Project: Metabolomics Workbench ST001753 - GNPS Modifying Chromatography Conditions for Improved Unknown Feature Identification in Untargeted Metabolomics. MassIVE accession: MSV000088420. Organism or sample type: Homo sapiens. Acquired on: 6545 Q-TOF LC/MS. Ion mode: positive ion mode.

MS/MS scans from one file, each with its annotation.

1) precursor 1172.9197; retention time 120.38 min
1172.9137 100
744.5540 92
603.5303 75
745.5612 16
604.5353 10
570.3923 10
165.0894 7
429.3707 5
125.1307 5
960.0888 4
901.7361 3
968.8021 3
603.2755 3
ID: No annotation.

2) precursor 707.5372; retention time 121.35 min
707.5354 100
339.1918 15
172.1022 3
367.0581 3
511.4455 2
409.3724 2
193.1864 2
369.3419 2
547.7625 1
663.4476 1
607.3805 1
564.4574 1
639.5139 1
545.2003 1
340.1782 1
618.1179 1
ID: No annotation.

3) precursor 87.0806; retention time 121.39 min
55.0540 100 C4H7+ loss of CH4O
70.9405 45
55.9570 43
45.0326 39 C2H5O+ loss of C3H6
43.0410 33
43.0183 22 C2H3O+ loss of C3H8
41.0392 19 C3H5+ loss of C2H6O
43.0541 13 C3H7+ loss of C2H4O
69.9342 11
ID: Likely formula C5H10O ([M+H]+, ion C5H11O+). Likely class: Organooxygen compounds. Estimated probability 0.94.

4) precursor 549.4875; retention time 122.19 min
549.4855 100 C35H65O4+ (precursor)
95.0856 15 C7H11+
81.0699 12 C6H9+
69.0696 12 C5H9+
57.0698 11 C4H9+
83.0856 10 C6H11+
85.1009 8 C6H13+
111.1169 8 C8H15+
71.0853 8 C5H11+
97.1007 6 C7H13+
211.2025 6
55.0540 5 C4H7+
121.1018 5 C9H13+
70.0748 5
137.1311 4
239.2364 4 C16H31O+
237.2180 4
86.1030 3
ID: Likely formula C35H66O5 ([M+H-H2O]+, ion C35H65O4+). Likely class: Glycerolipids. Estimated probability 0.92.

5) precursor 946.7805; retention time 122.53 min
946.7861 100 C61H104NO6+ (precursor)
649.5216 51
929.7595 35 C61H101O6+ loss of NH3
599.4980 32
95.0835 29
175.1475 23 C13H19+
600.5022 21
337.2660 19
573.4928 18
173.1308 17
312.2332 17
259.2369 14
371.2472 14
237.2223 12
100.1101 12
315.2667 12 C22H35O+
647.4881 12 C42H65NO4+•
914.4175 12
ID: Level 4: C61H104NO6+.
